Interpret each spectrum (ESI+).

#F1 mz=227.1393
55.0541 | 35 / 58.0650 | 26 C3H8N+ (loss of C8H11NO3) / 67.0539 | 27 C5H7+ (loss of C6H12N2O3) / 68.0492 | 442 C4H6N+ (loss of C7H13NO3) / 69.0700 | 39 C5H9+ (loss of C6H10N2O3) / 70.0650 | 120 C4H8N+ (loss of C7H11NO3) / 72.0441 | 66 C3H6NO+ (loss of C8H13NO2) / 80.0495 | 38 C5H6N+ (loss of C6H13NO3) / 86.0598 | 586 C4H8NO+ (loss of C7H11NO2) / 86.0961 | 1000 C5H12N+ (loss of C6H7NO3) / 95.0851 | 29 / 100.1115 | 26 / 114.0548 | 202 C5H8NO2+ (loss of C6H11NO) / 114.0913 | 41 C6H12NO+ (loss of C5H7NO2) / 124.1118 | 26 C8H14N+ (loss of C3H5NO3) / 136.1116 | 34 C9H14N+ (loss of C2H5NO3) / 153.1380 | 52 C9H17N2+ (loss of C2H2O3) / 227.1394 | 124 precursor
Identity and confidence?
Level 3: C11H18N2O3 | [M+H]+ | cyclo(L-Leu-L-4-Hyp) or isomer | N1C(=O)C2CC(O)CN2C(=O)C1CC(C)C. Class: Organic acids and derivatives > Carboxylic acids and derivatives. Observed at 122 s.

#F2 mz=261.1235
56.0493 | 1000 C3H6N+ / 86.0598 | 600 C4H8NO+ (loss of C10H9NO2) / 88.0215 | 37 / 98.0598 | 272 C5H8NO+ (loss of C9H9NO2) / 120.0477 | 43 / 134.0276 | 28 / 144.0655 | 351 C6H10NO3+ (loss of C8H7N)
What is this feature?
Best ion formula, uncertain: C14H17N2O3+. Observed at 122 s.

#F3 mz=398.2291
81.0451 | 94 C4H5N2+ / 95.0860 | 172 C7H11+ / 107.0607 | 75 C6H7N2+ / 118.8584 | 54 / 124.0873 | 93 C6H10N3+ / 125.0715 | 96 C6H9N2O+ / 166.0986 | 1000 C10H14O2+• / 184.1094 | 290 / 306.1819 | 68 / 380.2203 | 134 / 398.2322 | 313 precursor
Identity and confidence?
C19H32N3O6+; most likely C19H31N3O6 as [M+H]+. No structure assigned. Observed at 126 s.

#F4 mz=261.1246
55.0544 | 27 / 68.0497 | 146 C4H6N+ (loss of C10H11NO3) / 70.0653 | 380 C4H8N+ (loss of C10H9NO3) / 86.0603 | 305 C4H8NO+ (loss of C10H9NO2) / 91.0543 | 33 / 98.0605 | 85 C5H8NO+ (loss of C9H9NO2) / 107.0498 | 138 C7H7O+ (loss of C7H10N2O2) / 113.0712 | 28 / 114.0556 | 130 C5H8NO2+ (loss of C9H9NO) / 120.0814 | 1000 C8H10N+ (loss of C6H7NO3) / 131.0502 | 28 / 136.0765 | 283 / 149.0246 | 26 / 154.0747 | 37 / 155.0815 | 41 C7H11N2O2+ (loss of C7H6O) / 170.0697 | 44 / 170.0972 | 28 / 261.1259 | 79 precursor
Annotation?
C14H17N2O3+; most likely C14H16N2O3 as [M+H]+. No structure assigned. Likely class: Carboxylic acids and derivatives. Observed at 129 s.
Chance of each structure for C14H16N2O3 [M+H]+: cyclo(Phe-4-Hyp), O=C1C(Cc2ccccc2)N=C(O)C2CC(O)CN12 0.30 | cyclo(tyrosyl-prolyl), O=C1NC(Cc2ccc(O)cc2)C(=O)N2CCCC12 0.27 | cyclo(-L-Phe-D-6-Hyp), O=C1C(Cc2ccccc2)N=C(O)C2(O)CCCN12 0.09 | O=C1NC(Cc2ccccc2)C(=O)N2CCC(O)C12 0.03 | none of these 0.31

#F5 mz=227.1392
58.0650 | 30 / 67.0543 | 27 / 68.0492 | 354 C4H6N+ (loss of C7H13NO3) / 69.0695 | 57 / 70.0649 | 113 / 72.0442 | 39 / 81.0696 | 35 / 86.0598 | 597 C4H8NO+ (loss of C7H11NO2) / 86.0961 | 1000 C5H12N+ (loss of C6H7NO3) / 100.1118 | 30 / 114.0549 | 201 C5H8NO2+ (loss of C6H11NO) / 114.0910 | 41 C6H12NO+ (loss of C5H7NO2) / 136.1117 | 38 C9H14N+ (loss of C2H5NO3) / 152.9867 | 33 / 153.1389 | 64 C9H17N2+ (loss of C2H2O3) / 181.1340 | 46 C10H17N2O+ (loss of CH2O2) / 199.1434 | 39 C10H19N2O2+ (loss of CO) / 227.1398 | 115 precursor
Annotation?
Level 3: C11H18N2O3 | [M+H]+ | cyclo(L-Leu-L-4-Hyp) or isomer | C1C(O)CC2C(=O)NC(CC(C)C)C(=O)N12. Compound class: Organic acids and derivatives > Carboxylic acids and derivatives. Observed at 129 s.

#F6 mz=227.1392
55.0541 | 41 / 68.0493 | 391 C4H6N+ (loss of C7H13NO3) / 69.0697 | 43 C5H9+ (loss of C6H10N2O3) / 70.0649 | 128 C4H8N+ (loss of C7H11NO3) / 72.0442 | 60 C3H6NO+ (loss of C8H13NO2) / 79.0544 | 41 / 84.0806 | 198 / 86.0598 | 629 C4H8NO+ (loss of C7H11NO2) / 86.0962 | 1000 C5H12N+ (loss of C6H7NO3) / 93.0697 | 40 C7H9+ (loss of C4H10N2O3) / 100.1121 | 46 / 114.0548 | 212 C5H8NO2+ (loss of C6H11NO) / 114.0910 | 44 C6H12NO+ (loss of C5H7NO2) / 126.0910 | 42 / 136.1119 | 66 C9H14N+ (loss of C2H5NO3) / 153.1386 | 61 C9H17N2+ (loss of C2H2O3) / 181.1333 | 47 C10H17N2O+ (loss of CH2O2) / 227.1398 | 138 precursor
Best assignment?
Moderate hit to cyclo(L-Leu-L-4-Hyp), CC(C)CC1NC(=O)C2CC(O)CN2C1=O; C11H18N2O3 as [M+H]+. The formula is firmer than the structure. Compound class: Organic acids and derivatives / Carboxylic acids and derivatives. Observed at 133 s.

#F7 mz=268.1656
70.0649 | 254 C4H8N+ (loss of C9H14N2O3) / 84.0806 | 247 C5H10N+ (loss of C8H12N2O3) / 98.0591 | 20 / 112.0754 | 74 C6H10NO+ (loss of C7H12N2O2) / 125.0707 | 767 C6H9N2O+ (loss of C7H13NO2) / 126.0911 | 86 C7H12NO+ (loss of C6H10N2O2) / 129.1021 | 27 / 136.0617 | 176 / 154.0731 | 31 / 181.1337 | 95 C10H17N2O+ (loss of C3H5NO2) / 209.1284 | 1000 C11H17N2O2+ (loss of C2H5NO) / 226.1548 | 233 C11H20N3O2+ (loss of C2H2O) / 268.1653 | 105 precursor
What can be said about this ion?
Best ion formula, uncertain: C13H22N3O3+. Likely class: Carboxylic acids and derivatives. Observed at 137 s.

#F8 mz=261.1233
68.0492 | 196 C4H6N+ (loss of C10H11NO3) / 70.0648 | 400 C4H8N+ (loss of C10H9NO3) / 86.0597 | 366 C4H8NO+ (loss of C10H9NO2) / 86.0961 | 316 C5H12N+ (loss of C9H5NO3) / 91.0539 | 37 / 98.0597 | 112 C5H8NO+ (loss of C9H9NO2) / 102.0906 | 38 / 107.0489 | 177 C7H7O+ (loss of C7H10N2O2) / 113.0706 | 30 / 114.0547 | 179 C5H8NO2+ (loss of C9H9NO) / 119.0494 | 29 / 120.0805 | 1000 C8H10N+ (loss of C6H7NO3) / 136.0757 | 304 C8H10NO+ (loss of C6H7NO2) / 149.0238 | 32 / 155.0819 | 42 C7H11N2O2+ (loss of C7H6O) / 170.0685 | 60 / 226.7628 | 30 / 261.1250 | 80 precursor
Annotation?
C14H17N2O3+; most likely C14H16N2O3 as [M+H]+. No structure assigned. Likely class: Carboxylic acids and derivatives. Observed at 137 s.
Chance of each structure for C14H16N2O3 [M+H]+: cyclo(Phe-4-Hyp), O=C1C(Cc2ccccc2)N=C(O)C2CC(O)CN12 0.30 | cyclo(tyrosyl-prolyl), O=C1NC(Cc2ccc(O)cc2)C(=O)N2CCCC12 0.27 | cyclo(-L-Phe-D-6-Hyp), O=C1C(Cc2ccccc2)N=C(O)C2(O)CCCN12 0.09 | O=C1NC(Cc2ccccc2)C(=O)N2CCC(O)C12 0.03 | none of these 0.31

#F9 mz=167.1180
65.0383 | 32 / 67.0539 | 127 C5H7+ (loss of C4H8N2O) / 79.0539 | 76 C6H7+ (loss of C3H8N2O) / 80.0491 | 219 C5H6N+ (loss of C4H9NO) / 81.0444 | 66 C4H5N2+ (loss of C5H10O) / 81.0695 | 180 C6H9+ (loss of C3H6N2O) / 82.0648 | 27 / 84.0805 | 30 / 84.9594 | 46 / 91.0539 | 142 C7H7+ (loss of C2H8N2O) / 93.0570 | 143 C6H7N+• / 95.0852 | 103 C7H11+ (loss of C2H4N2O) / 96.0804 | 32 / 108.0805 | 266 C7H10N+ (loss of C2H5NO) / 109.0884 | 97 / 125.1071 | 1000 C7H13N2+ (loss of C2H2O) / 149.1074 | 42 C9H13N2+ (loss of H2O) / 167.1179 | 348 precursor
What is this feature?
Composition C9H15N2O+; not identified further. Observed at 140 s.

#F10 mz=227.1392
55.0541 | 32 / 58.0650 | 37 C3H8N+ (loss of C8H11NO3) / 68.0492 | 318 C4H6N+ (loss of C7H13NO3) / 69.0698 | 51 C5H9+ (loss of C6H10N2O3) / 70.0649 | 124 C4H8N+ (loss of C7H11NO3) / 72.0442 | 46 C3H6NO+ (loss of C8H13NO2) / 80.0490 | 36 C5H6N+ (loss of C6H13NO3) / 84.0445 | 34 / 86.0598 | 646 C4H8NO+ (loss of C7H11NO2) / 86.0961 | 1000 C5H12N+ (loss of C6H7NO3) / 93.0698 | 33 C7H9+ (loss of C4H10N2O3) / 95.0852 | 32 / 114.0547 | 230 C5H8NO2+ (loss of C6H11NO) / 114.0909 | 63 C6H12NO+ (loss of C5H7NO2) / 136.1116 | 41 C9H14N+ (loss of C2H5NO3) / 153.1389 | 64 C9H17N2+ (loss of C2H2O3) / 181.1335 | 44 C10H17N2O+ (loss of CH2O2) / 227.1391 | 131 precursor
Annotation?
[M+H]+ of C11H18N2O3. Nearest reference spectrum cyclo(L-Leu-L-4-Hyp), CC(C)CC1NC(=O)C2CC(O)CN2C1=O; the fit is partial, so an isomer is as likely. Class: Organic acids and derivatives > Carboxylic acids and derivatives. Observed at 144 s.

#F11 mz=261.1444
69.0696 | 88 / 70.0649 | 37 / 84.0441 | 467 C4H6NO+ (loss of C7H15NO4) / 86.0598 | 25 C4H8NO+ (loss of C7H13NO4) / 86.0961 | 1000 C5H12N+ (loss of C6H9NO5) / 114.0548 | 21 / 120.0806 | 107 / 130.0497 | 103 C5H8NO3+ (loss of C6H13NO2) / 132.1018 | 168 C6H14NO2+ (loss of C5H7NO3) / 136.0756 | 29 / 170.1176 | 25 C9H16NO2+ (loss of C2H5NO3) / 198.1124 | 55 C10H16NO3+ (loss of CH5NO2)
Which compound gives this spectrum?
Formula C11H20N2O5, ion [M+H]+. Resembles gamma-Glutamylleucine (O=C(O)C(N)CCC(=O)NC(CC(C)C)C(=O)O) but not peak for peak; possibly an isomer. Compound class: Organic acids and derivatives > Carboxylic acids and derivatives. Observed at 149 s.

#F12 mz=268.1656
55.0541 | 481 C4H7+ / 56.0493 | 59 C3H6N+ / 69.0445 | 199 C3H5N2+ (loss of C10H17NO3) / 74.0600 | 58 C3H8NO+ (loss of C10H14N2O2) / 75.0550 | 432 C2H7N2O+ (loss of C11H15NO2) / 83.0853 | 194 C6H11+ (loss of C7H11N3O3) / 84.0442 | 295 C4H6NO+ (loss of C9H16N2O2) / 87.0550 | 479 C3H7N2O+ (loss of C10H15NO2) / 98.0962 | 183 C6H12N+ (loss of C7H10N2O3) / 115.1228 | 183 C6H15N2+ (loss of C7H7NO3) / 136.0618 | 476 / 141.8261 | 39 / 152.0818 | 492 C7H10N3O+ (loss of C6H12O2) / 157.1334 | 1000 C8H17N2O+ (loss of C5H5NO2) / 168.0771 | 88 C7H10N3O2+ (loss of C6H12O) / 180.0770 | 180 C8H10N3O2+ (loss of C5H12O) / 206.9336 | 52 / 250.1557 | 53
Annotation?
Best ion formula, uncertain: C13H22N3O3+. Observed at 151 s.

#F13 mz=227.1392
55.0539 | 27 / 58.0650 | 26 / 67.0540 | 40 / 68.0492 | 349 C4H6N+ (loss of C7H13NO3) / 69.0694 | 33 / 70.0649 | 105 / 72.0441 | 52 / 81.0698 | 38 / 86.0598 | 522 C4H8NO+ (loss of C7H11NO2) / 86.0962 | 1000 C5H12N+ (loss of C6H7NO3) / 100.1123 | 43 / 114.0548 | 197 C5H8NO2+ (loss of C6H11NO) / 114.0909 | 28 C6H12NO+ (loss of C5H7NO2) / 136.1124 | 50 C9H14N+ (loss of C2H5NO3) / 152.9864 | 31 / 153.1381 | 72 C9H17N2+ (loss of C2H2O3) / 181.1343 | 51 / 227.1391 | 105 precursor
Best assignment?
Level 3: C11H18N2O3 | [M+H]+ | cyclo(L-Leu-L-4-Hyp) or isomer | C1(O)CC2C(=O)NC(CC(C)C)C(=O)N2C1. (Organic acids and derivatives > Carboxylic acids and derivatives). Observed at 155 s.

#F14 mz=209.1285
68.0493 | 27 / 69.0698 | 27 / 70.0649 | 1000 C4H8N+ (loss of C7H9NO2) / 72.0445 | 38 / 81.0695 | 23 / 84.0439 | 26 / 85.0396 | 33 / 86.0599 | 62 C4H8NO+ (loss of C7H9NO) / 86.0962 | 380 C5H12N+ (loss of C6H5NO2) / 98.0600 | 230 C5H8NO+ (loss of C6H9NO) / 114.0546 | 48 C5H8NO2+ (loss of C6H9N) / 114.0914 | 54 C6H12NO+ (loss of C5H5NO) / 138.1277 | 81 C9H16N+ (loss of C2HNO2) / 147.0918 | 33 / 166.1237 | 22 / 183.1501 | 27 / 187.9172 | 68 / 193.0976 | 24
Best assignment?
Composition C11H17N2O2+; not identified further. Likely class: Carboxylic acids and derivatives. Observed at 155 s.

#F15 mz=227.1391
55.0542 | 43 / 67.0541 | 34 C5H7+ (loss of C6H12N2O3) / 68.0492 | 332 C4H6N+ (loss of C7H13NO3) / 69.0695 | 52 C5H9+ (loss of C6H10N2O3) / 70.0648 | 126 C4H8N+ (loss of C7H11NO3) / 72.0442 | 57 C3H6NO+ (loss of C8H13NO2) / 80.0491 | 27 C5H6N+ (loss of C6H13NO3) / 84.0440 | 29 / 86.0597 | 639 C4H8NO+ (loss of C7H11NO2) / 86.0961 | 1000 C5H12N+ (loss of C6H7NO3) / 100.1118 | 38 / 114.0548 | 219 C5H8NO2+ (loss of C6H11NO) / 114.0915 | 54 C6H12NO+ (loss of C5H7NO2) / 124.1113 | 26 C8H14N+ (loss of C3H5NO3) / 136.1118 | 45 C9H14N+ (loss of C2H5NO3) / 153.1383 | 54 C9H17N2+ (loss of C2H2O3) / 181.1336 | 59 C10H17N2O+ (loss of CH2O2) / 227.1393 | 110 precursor
Identity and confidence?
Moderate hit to cyclo(L-Leu-L-4-Hyp), CC(C)CC1NC(=O)C2CC(O)CN2C1=O; C11H18N2O3 as [M+H]+. The formula is firmer than the structure. Belongs to Organic acids and derivatives > Carboxylic acids and derivatives. Observed at 160 s.

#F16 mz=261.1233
68.0492 | 72 / 70.0649 | 1000 C4H8N+ pyrrolinium (proline/pyrrolidine immonium) / 84.0441 | 57 / 86.0598 | 141 / 86.0962 | 140 / 91.0539 | 67 / 98.0598 | 325 C5H8NO+ (loss of C9H9NO2) / 107.0489 | 500 C7H7O+ hydroxybenzyl / 113.0707 | 87 C5H9N2O+ (loss of C9H8O2) / 114.0548 | 69 / 119.0489 | 79 C8H7O+ (loss of C6H10N2O2) / 120.0806 | 391 / 136.0756 | 901 C8H10NO+ tyrosine immonium / 147.0439 | 46 C9H7O2+ (loss of C5H10N2O) / 154.0737 | 86 / 155.0813 | 148 C7H11N2O2+ (piece *C1N=C(O)C2CCCN2C1=O) / 170.0688 | 24 / 261.1240 | 83 precursor
What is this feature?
cyclo(tyrosyl-prolyl), C14H16N2O3, [M+H]+, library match (level 2). SMILES O=C1C(Cc2ccc(O)cc2)N=C(O)C2CCCN12. Compound class: Organic acids and derivatives / Carboxylic acids and derivatives. Observed at 165 s.

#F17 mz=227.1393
57.0701 | 26 / 58.0650 | 34 C3H8N+ (loss of C8H11NO3) / 67.0543 | 27 C5H7+ (loss of C6H12N2O3) / 68.0497 | 346 C4H6N+ (loss of C7H13NO3) / 70.0653 | 95 C4H8N+ (loss of C7H11NO3) / 72.0445 | 47 C3H6NO+ (loss of C8H13NO2) / 84.0445 | 33 / 86.0603 | 582 C4H8NO+ (loss of C7H11NO2) / 86.0967 | 1000 C5H12N+ (loss of C6H7NO3) / 93.0702 | 25 C7H9+ (loss of C4H10N2O3) / 100.1125 | 54 / 114.0556 | 209 C5H8NO2+ (loss of C6H11NO) / 114.0919 | 47 C6H12NO+ (loss of C5H7NO2) / 124.1127 | 43 C8H14N+ (loss of C3H5NO3) / 136.1128 | 34 C9H14N+ (loss of C2H5NO3) / 153.1394 | 62 C9H17N2+ (loss of C2H2O3) / 181.1346 | 40 / 227.1403 | 110 precursor
Annotation?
Formula C11H18N2O3, ion [M+H]+. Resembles cyclo(L-Leu-L-4-Hyp) (CC(C)CC1NC(=O)C2CC(O)CN2C1=O) but not peak for peak; possibly an isomer. Belongs to Carboxylic acids and derivatives. Observed at 165 s.

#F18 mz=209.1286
55.0541 | 37 / 70.0648 | 1000 C4H8N+ (loss of C7H9NO2) / 72.0443 | 35 / 82.0648 | 43 C5H8N+ (loss of C6H9NO2) / 86.0598 | 83 C4H8NO+ (loss of C7H9NO) / 86.0961 | 450 C5H12N+ (loss of C6H5NO2) / 98.0598 | 276 C5H8NO+ (loss of C6H9NO) / 114.0548 | 55 C5H8NO2+ (loss of C6H9N) / 114.0913 | 65 C6H12NO+ (loss of C5H5NO) / 138.1276 | 73 C9H16N+ (loss of C2HNO2) / 147.0916 | 115 C9H11N2+ (loss of C2H6O2) / 154.0734 | 41 / 155.1536 | 30 / 165.1024 | 32 / 183.1490 | 52 / 187.9176 | 75
Best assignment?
Composition C11H17N2O2+; not identified further. Likely class: Carboxylic acids and derivatives. Observed at 167 s.

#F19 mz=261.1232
68.0491 | 158 C4H6N+ (loss of C10H11NO3) / 70.0648 | 565 C4H8N+ (loss of C10H9NO3) / 84.0442 | 23 / 86.0598 | 295 C4H8NO+ (loss of C10H9NO2) / 86.0959 | 62 C5H12N+ (loss of C9H5NO3) / 91.0541 | 47 C7H7+ (loss of C7H10N2O3) / 98.0599 | 161 C5H8NO+ (loss of C9H9NO2) / 107.0488 | 261 C7H7O+ (loss of C7H10N2O2) / 113.0706 | 38 / 114.0548 | 167 C5H8NO2+ (loss of C9H9NO) / 119.0495 | 44 C8H7O+ (loss of C6H10N2O2) / 120.0805 | 1000 C8H10N+ (loss of C6H7NO3) / 136.0756 | 494 C8H10NO+ (loss of C6H7NO2) / 149.0230 | 29 / 154.0733 | 32 / 155.0809 | 68 C7H11N2O2+ (loss of C7H6O) / 170.0690 | 51 / 261.1245 | 72 precursor
Annotation?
Composition C14H17N2O3+; not identified further. Likely class: Carboxylic acids and derivatives. Observed at 168 s.

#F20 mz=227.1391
55.0540 | 45 / 67.0540 | 40 C5H7+ (loss of C6H12N2O3) / 68.0492 | 396 C4H6N+ (loss of C7H13NO3) / 70.0647 | 132 C4H8N+ (loss of C7H11NO3) / 72.0442 | 61 C3H6NO+ (loss of C8H13NO2) / 81.0694 | 43 C6H9+ (loss of C5H10N2O3) / 86.0597 | 699 C4H8NO+ (loss of C7H11NO2) / 86.0961 | 1000 C5H12N+ (loss of C6H7NO3) / 93.0698 | 50 C7H9+ (loss of C4H10N2O3) / 114.0547 | 225 C5H8NO2+ (loss of C6H11NO) / 114.0915 | 53 C6H12NO+ (loss of C5H7NO2) / 125.0594 | 129 / 136.1122 | 46 C9H14N+ (loss of C2H5NO3) / 150.0912 | 109 / 153.0907 | 312 / 153.1384 | 90 C9H17N2+ (loss of C2H2O3) / 181.1329 | 49 C10H17N2O+ (loss of CH2O2) / 227.1387 | 120 precursor
What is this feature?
Formula C11H18N2O3, ion [M+H]+. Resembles cyclo(L-Leu-L-4-Hyp) (CC(C)CC1NC(=O)C2CC(O)CN2C1=O) but not peak for peak; possibly an isomer. Class: Organic acids and derivatives > Carboxylic acids and derivatives. Observed at 168 s.

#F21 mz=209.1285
70.0648 | 221 C4H8N+ (loss of C7H9NO2) / 79.0540 | 63 C6H7+ (loss of C5H10N2O2) / 80.0490 | 80 C5H6N+ (loss of C6H11NO2) / 81.0695 | 100 C6H9+ (loss of C5H8N2O2) / 84.0442 | 110 C4H6NO+ (loss of C7H11NO) / 94.0650 | 66 C6H8N+ (loss of C5H9NO2) / 105.0696 | 125 C8H9+ (loss of C3H8N2O2) / 107.0730 | 66 / 108.0805 | 142 C7H10N+ (loss of C4H7NO2) / 117.0571 | 69 / 122.0963 | 194 C8H12N+ (loss of C3H5NO2) / 132.0805 | 144 C9H10N+ (loss of C2H7NO2) / 135.0234 | 62 / 136.0756 | 107 C8H10NO+ (loss of C3H7NO) / 150.0913 | 1000 C9H12NO+ (loss of C2H5NO) / 151.0992 | 220 C9H13NO+• / 167.1181 | 160 C9H15N2O+ (loss of C2H2O) / 209.1288 | 474 precursor
What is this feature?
Composition C11H17N2O2+; not identified further. Observed at 170 s.

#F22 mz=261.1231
68.0492 | 194 C4H6N+ (loss of C10H11NO3) / 70.0648 | 395 C4H8N+ (loss of C10H9NO3) / 86.0597 | 310 C4H8NO+ (loss of C10H9NO2) / 98.0597 | 126 C5H8NO+ (loss of C9H9NO2) / 107.0489 | 161 C7H7O+ (loss of C7H10N2O2) / 108.9135 | 124 / 113.0711 | 35 / 114.0547 | 171 C5H8NO2+ (loss of C9H9NO) / 116.9629 | 35 / 120.0805 | 1000 C8H10N+ (loss of C6H7NO3) / 136.0756 | 284 C8H10NO+ (loss of C6H7NO2) / 154.0744 | 29 / 155.0817 | 50 C7H11N2O2+ (loss of C7H6O) / 170.0693 | 46 / 187.0060 | 28 / 204.9353 | 33 / 215.1185 | 28 / 261.1235 | 95 precursor
Annotation?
Composition C14H17N2O3+; not identified further. Likely class: Carboxylic acids and derivatives. Observed at 173 s.

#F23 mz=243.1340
70.0649 | 1000 C4H8N+ (loss of C7H11NO4) / 77.0759 | 27 / 84.9416 | 25 / 86.0962 | 191 C5H12N+ (loss of C6H7NO4) / 91.0544 | 36 / 98.0598 | 290 C5H8NO+ (loss of C6H11NO3) / 99.0805 | 50 C6H11O+ (loss of C5H8N2O3) / 120.0806 | 882 C8H10N+ (loss of C3H9NO4) / 137.1043 | 25 / 153.0649 | 27 / 154.0735 | 193 C7H10N2O2+• / 172.1125 | 34 / 181.0984 | 29
Which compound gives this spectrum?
Composition C11H19N2O4+; not identified further. Likely class: Carboxylic acids and derivatives. Observed at 177 s.
Chance of each structure for C11H18N2O4 [M+H]+: CC(C)C1NC(=O)C(CCC(=O)O)N(C)C1=O (in silico) 0.06 | CC(C)C(O)C1(O)NC(=O)C2CCCN2C1=O 0.06 | CC(CC1NC(=O)C(C(C)C)NC1=O)C(=O)O (in silico) 0.04 | none of these 0.84

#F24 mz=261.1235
60.0843 | 24 / 68.0491 | 185 C4H6N+ (loss of C10H11NO3) / 70.0648 | 374 C4H8N+ (loss of C10H9NO3) / 86.0598 | 269 C4H8NO+ (loss of C10H9NO2) / 86.0963 | 88 C5H12N+ (loss of C9H5NO3) / 98.0599 | 68 C5H8NO+ (loss of C9H9NO2) / 107.0490 | 163 C7H7O+ (loss of C7H10N2O2) / 109.9436 | 25 / 113.0711 | 35 / 114.0547 | 140 C5H8NO2+ (loss of C9H9NO) / 119.0494 | 26 / 120.0806 | 1000 C8H10N+ (loss of C6H7NO3) / 136.0757 | 321 C8H10NO+ (loss of C6H7NO2) / 155.0804 | 28 / 170.0689 | 44 / 213.7825 | 25 / 233.1279 | 26 / 261.1248 | 54 precursor
Which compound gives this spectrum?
C14H17N2O3+; most likely C14H16N2O3 as [M+H]+. No structure assigned. Likely class: Carboxylic acids and derivatives. Observed at 180 s.
Chance of each structure for C14H16N2O3 [M+H]+: cyclo(Phe-4-Hyp), O=C1C(Cc2ccccc2)N=C(O)C2CC(O)CN12 0.30 | cyclo(tyrosyl-prolyl), O=C1NC(Cc2ccc(O)cc2)C(=O)N2CCCC12 0.27 | cyclo(-L-Phe-D-6-Hyp), O=C1C(Cc2ccccc2)N=C(O)C2(O)CCCN12 0.09 | O=C1NC(Cc2ccccc2)C(=O)N2CCC(O)C12 0.03 | none of these 0.31

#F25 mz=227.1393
55.0540 | 55 / 67.0540 | 38 C5H7+ (loss of C6H12N2O3) / 68.0492 | 362 C4H6N+ (loss of C7H13NO3) / 69.0696 | 44 C5H9+ (loss of C6H10N2O3) / 70.0649 | 124 C4H8N+ (loss of C7H11NO3) / 72.0442 | 41 C3H6NO+ (loss of C8H13NO2) / 80.0492 | 44 C5H6N+ (loss of C6H13NO3) / 86.0598 | 600 C4H8NO+ (loss of C7H11NO2) / 86.0962 | 1000 C5H12N+ (loss of C6H7NO3) / 93.0700 | 33 C7H9+ (loss of C4H10N2O3) / 100.1119 | 47 / 114.0549 | 209 C5H8NO2+ (loss of C6H11NO) / 114.0913 | 57 C6H12NO+ (loss of C5H7NO2) / 136.1118 | 43 C9H14N+ (loss of C2H5NO3) / 152.9856 | 29 / 153.1389 | 83 C9H17N2+ (loss of C2H2O3) / 181.1335 | 58 C10H17N2O+ (loss of CH2O2) / 227.1392 | 99 precursor
Best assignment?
[M+H]+ of C11H18N2O3. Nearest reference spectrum cyclo(L-Leu-L-4-Hyp), CC(C)CC1NC(=O)C2CC(O)CN2C1=O; the fit is partial, so an isomer is as likely. Belongs to Carboxylic acids and derivatives. Observed at 182 s.

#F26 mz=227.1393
58.0650 | 32 C3H8N+ (loss of C8H11NO3) / 68.0491 | 364 C4H6N+ (loss of C7H13NO3) / 69.0696 | 48 C5H9+ (loss of C6H10N2O3) / 70.0647 | 164 C4H8N+ (loss of C7H11NO3) / 72.0441 | 45 C3H6NO+ (loss of C8H13NO2) / 84.0443 | 28 / 86.0597 | 582 C4H8NO+ (loss of C7H11NO2) / 86.0961 | 1000 C5H12N+ (loss of C6H7NO3) / 95.0852 | 33 / 100.1119 | 40 / 114.0547 | 225 C5H8NO2+ (loss of C6H11NO) / 114.0913 | 70 C6H12NO+ (loss of C5H7NO2) / 124.1114 | 35 C8H14N+ (loss of C3H5NO3) / 136.1123 | 53 C9H14N+ (loss of C2H5NO3) / 139.1015 | 33 / 153.1387 | 62 C9H17N2+ (loss of C2H2O3) / 181.1334 | 49 C10H17N2O+ (loss of CH2O2) / 227.1386 | 117 precursor
Identity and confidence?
C11H18N2O3, [M+H]+: cyclo(L-Leu-L-4-Hyp) or an isomer (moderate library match). CC(C)CC1NC(=O)C2CC(O)CN2C1=O. (Organic acids and derivatives / Carboxylic acids and derivatives). Observed at 185 s.

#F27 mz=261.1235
68.0492 | 217 C4H6N+ (loss of C10H11NO3) / 70.0649 | 409 C4H8N+ (loss of C10H9NO3) / 86.0598 | 409 C4H8NO+ (loss of C10H9NO2) / 86.0959 | 40 C5H12N+ (loss of C9H5NO3) / 91.0540 | 50 C7H7+ (loss of C7H10N2O3) / 98.0598 | 90 C5H8NO+ (loss of C9H9NO2) / 103.0536 | 34 / 107.0489 | 157 C7H7O+ (loss of C7H10N2O2) / 113.0706 | 37 / 114.0546 | 135 C5H8NO2+ (loss of C9H9NO) / 120.0806 | 1000 C8H10N+ (loss of C6H7NO3) / 136.0756 | 343 C8H10NO+ (loss of C6H7NO2) / 149.0230 | 41 C8H5O3+ (loss of C6H12N2) / 155.0815 | 65 C7H11N2O2+ (loss of C7H6O) / 203.7656 | 35 / 215.1171 | 40 C13H15N2O+ (loss of CH2O2) / 252.8170 | 33 / 261.1239 | 75 precursor
What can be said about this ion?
C14H17N2O3+; most likely C14H16N2O3 as [M+H]+. No structure assigned. Likely class: Carboxylic acids and derivatives. Observed at 185 s.
Chance of each structure for C14H16N2O3 [M+H]+: cyclo(Phe-4-Hyp), O=C1C(Cc2ccccc2)N=C(O)C2CC(O)CN12 0.30 | cyclo(tyrosyl-prolyl), O=C1NC(Cc2ccc(O)cc2)C(=O)N2CCCC12 0.27 | cyclo(-L-Phe-D-6-Hyp), O=C1C(Cc2ccccc2)N=C(O)C2(O)CCCN12 0.09 | O=C1NC(Cc2ccccc2)C(=O)N2CCC(O)C12 0.03 | none of these 0.31

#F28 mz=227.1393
55.0542 | 44 / 67.0540 | 34 C5H7+ (loss of C6H12N2O3) / 68.0492 | 393 C4H6N+ (loss of C7H13NO3) / 69.0694 | 55 C5H9+ (loss of C6H10N2O3) / 70.0649 | 133 C4H8N+ (loss of C7H11NO3) / 72.0442 | 54 C3H6NO+ (loss of C8H13NO2) / 80.0493 | 32 C5H6N+ (loss of C6H13NO3) / 86.0598 | 619 C4H8NO+ (loss of C7H11NO2) / 86.0962 | 1000 C5H12N+ (loss of C6H7NO3) / 95.0854 | 38 / 100.1116 | 39 / 113.0706 | 50 / 114.0548 | 249 C5H8NO2+ (loss of C6H11NO) / 114.0913 | 64 C6H12NO+ (loss of C5H7NO2) / 136.1120 | 65 C9H14N+ (loss of C2H5NO3) / 153.1387 | 81 C9H17N2+ (loss of C2H2O3) / 181.1331 | 41 C10H17N2O+ (loss of CH2O2) / 227.1393 | 129 precursor
Which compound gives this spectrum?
Tentative: cyclo(L-Leu-L-4-Hyp) (C11H18N2O3, [M+H]+), CC(C)CC1NC(=O)C2CC(O)CN2C1=O, or a close isomer. (Carboxylic acids and derivatives). Observed at 189 s.

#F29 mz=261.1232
68.0492 | 195 C4H6N+ (loss of C10H11NO3) / 70.0648 | 395 C4H8N+ (loss of C10H9NO3) / 86.0597 | 302 C4H8NO+ (loss of C10H9NO2) / 86.0965 | 44 C5H12N+ (loss of C9H5NO3) / 91.0538 | 34 / 98.0598 | 110 C5H8NO+ (loss of C9H9NO2) / 103.0542 | 27 / 107.0488 | 134 C7H7O+ (loss of C7H10N2O2) / 114.0547 | 162 C5H8NO2+ (loss of C9H9NO) / 119.0485 | 33 / 120.0805 | 1000 C8H10N+ (loss of C6H7NO3) / 136.0755 | 255 C8H10NO+ (loss of C6H7NO2) / 149.0231 | 33 / 154.0726 | 36 / 155.0805 | 43 C7H11N2O2+ (loss of C7H6O) / 170.0683 | 42 / 187.1232 | 31 / 261.1248 | 51 precursor
Annotation?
C14H17N2O3+; most likely C14H16N2O3 as [M+H]+. No structure assigned. Likely class: Carboxylic acids and derivatives. Observed at 189 s.
Chance of each structure for C14H16N2O3 [M+H]+: cyclo(Phe-4-Hyp), O=C1C(Cc2ccccc2)N=C(O)C2CC(O)CN12 0.30 | cyclo(tyrosyl-prolyl), O=C1NC(Cc2ccc(O)cc2)C(=O)N2CCCC12 0.27 | cyclo(-L-Phe-D-6-Hyp), O=C1C(Cc2ccccc2)N=C(O)C2(O)CCCN12 0.09 | O=C1NC(Cc2ccccc2)C(=O)N2CCC(O)C12 0.03 | none of these 0.31

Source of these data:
Source: Amycolatopsis japonicum
Mass spectrometer: Orbitrap ID-X
Study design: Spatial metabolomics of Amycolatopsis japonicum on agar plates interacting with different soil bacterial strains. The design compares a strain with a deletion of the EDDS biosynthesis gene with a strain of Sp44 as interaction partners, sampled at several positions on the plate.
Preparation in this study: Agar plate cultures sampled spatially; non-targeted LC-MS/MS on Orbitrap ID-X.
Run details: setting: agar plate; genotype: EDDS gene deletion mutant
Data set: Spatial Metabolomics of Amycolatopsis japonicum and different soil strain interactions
